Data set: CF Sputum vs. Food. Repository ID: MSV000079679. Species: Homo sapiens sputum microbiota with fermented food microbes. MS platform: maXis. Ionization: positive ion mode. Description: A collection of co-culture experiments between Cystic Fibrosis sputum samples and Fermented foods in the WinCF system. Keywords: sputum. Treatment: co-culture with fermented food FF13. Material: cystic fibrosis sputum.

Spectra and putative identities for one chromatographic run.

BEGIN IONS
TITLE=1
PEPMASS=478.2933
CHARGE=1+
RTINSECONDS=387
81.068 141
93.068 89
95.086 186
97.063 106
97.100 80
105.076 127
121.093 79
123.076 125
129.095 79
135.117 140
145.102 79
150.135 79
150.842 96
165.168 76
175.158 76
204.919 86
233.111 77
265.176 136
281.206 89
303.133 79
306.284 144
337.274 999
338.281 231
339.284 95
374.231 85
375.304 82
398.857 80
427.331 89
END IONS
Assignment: LPE 18:2, C23H44NO7P, [M+H]+; lysophosphatidylethanolamine by its class-specific fragments. The chain is known only by its carbons and double bonds.
Assigned peaks: 95.086 C7H11+; 135.117 C10H15+; 145.102 C11H13+; 337.274 C21H37O3+; 374.231 C15H37NO7P+; 375.304 C21H44O3P+

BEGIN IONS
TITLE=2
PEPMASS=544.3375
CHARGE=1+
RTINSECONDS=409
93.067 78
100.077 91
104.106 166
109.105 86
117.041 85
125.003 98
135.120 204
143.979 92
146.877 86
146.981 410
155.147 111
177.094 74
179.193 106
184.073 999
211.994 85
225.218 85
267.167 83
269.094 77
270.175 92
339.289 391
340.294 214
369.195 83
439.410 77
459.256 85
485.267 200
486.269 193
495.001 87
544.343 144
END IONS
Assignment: Composition C26H52NNaO7P+; not identified further. Likely class: Glycerophospholipids. Estimated probability 0.91.
Assigned peaks: 100.077 C5H10NO+; 104.106 C5H14NO+; 146.981 C2H5NaO4P+; 211.994 C2H8NNaO7P+; 485.267 C23H43NaO7P+ (C3H9N lost); 544.343 C26H52NNaO7P+ (precursor)

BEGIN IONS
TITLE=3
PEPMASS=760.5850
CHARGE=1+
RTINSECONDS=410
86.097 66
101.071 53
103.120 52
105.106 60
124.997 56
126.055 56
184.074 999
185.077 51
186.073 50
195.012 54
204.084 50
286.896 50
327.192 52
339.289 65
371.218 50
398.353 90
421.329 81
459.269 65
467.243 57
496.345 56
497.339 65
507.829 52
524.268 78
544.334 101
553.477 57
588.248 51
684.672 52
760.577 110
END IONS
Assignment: [M+H]+ of PC 34:1, C42H82NO8P (rule-based lipid annotation). Sum composition; the individual chains are not resolved.
Assigned peaks: 86.097 C5H12N+; 126.055 C6H8NO2+; 327.192 C14H32O6P+; 339.289 C21H39O3+; 371.218 C16H36O7P+; 553.477 C34H66O3P+; 760.577 C42H83NO8P+ (precursor)

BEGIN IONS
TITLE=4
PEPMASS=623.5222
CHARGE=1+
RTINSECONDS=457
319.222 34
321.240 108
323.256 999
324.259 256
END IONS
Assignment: Composition C36H72NaO6+; not identified further. Likely class: Fatty Acyls. Estimated probability 0.97.
Assigned peaks: 321.240 C18H34NaO3+; 323.256 C18H36NaO3+

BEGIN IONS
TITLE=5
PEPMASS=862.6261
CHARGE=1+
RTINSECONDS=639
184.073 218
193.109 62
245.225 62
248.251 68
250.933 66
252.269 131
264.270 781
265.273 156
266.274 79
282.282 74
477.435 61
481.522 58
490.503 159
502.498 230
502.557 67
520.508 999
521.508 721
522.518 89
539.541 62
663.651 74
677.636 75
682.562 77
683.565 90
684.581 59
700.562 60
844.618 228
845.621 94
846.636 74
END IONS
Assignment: C46H87NO13, [M+H]+: Hex2Cer 18:1;O2/16:0 or an isomer (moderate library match). Double-bond positions are not determined. Class: dihexosylceramide.
Assigned peaks: 252.269 C17H34N+; 264.270 C18H34N+; 502.498 C34H64NO+; 520.508 C34H66NO2+; 682.562 C40H76NO7+; 683.565 C44H75O5+; 844.618 C46H86NO12+ (H2O lost)

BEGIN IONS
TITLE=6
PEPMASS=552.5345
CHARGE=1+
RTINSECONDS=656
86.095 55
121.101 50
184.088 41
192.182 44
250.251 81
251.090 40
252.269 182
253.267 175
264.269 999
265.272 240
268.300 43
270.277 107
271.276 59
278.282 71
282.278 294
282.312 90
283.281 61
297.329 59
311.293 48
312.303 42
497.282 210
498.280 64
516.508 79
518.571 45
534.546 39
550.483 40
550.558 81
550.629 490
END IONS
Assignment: Lipid: Cer 18:1;O2/17:0 (C35H69NO3, [M+H]+).
Assigned peaks: 121.101 C9H13+; 252.269 C17H34N+; 264.269 C18H34N+; 268.300 C18H38N+; 282.278 C18H36NO+

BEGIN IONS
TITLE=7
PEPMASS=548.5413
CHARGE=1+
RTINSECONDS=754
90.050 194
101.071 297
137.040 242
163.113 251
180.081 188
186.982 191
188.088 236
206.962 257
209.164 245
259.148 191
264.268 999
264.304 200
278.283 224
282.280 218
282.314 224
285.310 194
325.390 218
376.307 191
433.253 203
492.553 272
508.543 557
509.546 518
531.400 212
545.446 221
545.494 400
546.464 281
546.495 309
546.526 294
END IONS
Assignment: Lipid: Cer 18:1;O2/18:0 (C36H71NO3, [M+H-H2O]+).
Assigned peaks: 264.268 C18H34N+; 282.280 C18H36NO+; 492.553 C34H70N+ (C2O2 lost)

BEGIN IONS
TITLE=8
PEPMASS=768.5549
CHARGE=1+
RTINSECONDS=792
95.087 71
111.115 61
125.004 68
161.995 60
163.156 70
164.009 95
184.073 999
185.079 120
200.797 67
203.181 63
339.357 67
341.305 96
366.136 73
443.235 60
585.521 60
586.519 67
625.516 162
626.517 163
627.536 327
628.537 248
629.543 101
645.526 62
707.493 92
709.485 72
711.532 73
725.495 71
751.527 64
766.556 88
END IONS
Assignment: Composition C43H79NO8P+; not identified further. Likely class: Glycerophospholipids. Estimated probability 0.98.
Assigned peaks: 161.995 C4H5NO4P+; 341.305 C21H41O3+; 586.519 C38H68NO3+; 625.516 C34H74O7P+; 626.517 C40H68NO4+; 627.536 C41H71O4+; 709.485 C40H70O8P+ (C3H9N lost); 711.532 C41H76O7P+ (C2H3NO lost); 751.527 C43H76O8P+ (NH3 lost)

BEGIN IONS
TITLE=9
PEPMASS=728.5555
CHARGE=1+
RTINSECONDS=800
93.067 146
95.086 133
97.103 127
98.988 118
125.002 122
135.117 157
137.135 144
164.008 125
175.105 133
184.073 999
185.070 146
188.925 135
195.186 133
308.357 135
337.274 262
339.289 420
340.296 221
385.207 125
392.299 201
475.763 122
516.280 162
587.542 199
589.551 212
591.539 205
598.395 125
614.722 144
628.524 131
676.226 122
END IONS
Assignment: Precursor ion composition C41H79NO7P+; no structure assigned.
Assigned peaks: 95.086 C7H11+; 135.117 C10H15+; 337.274 C21H37O3+; 339.289 C21H39O3+; 587.542 C39H71O3+; 591.539 C38H71O4+
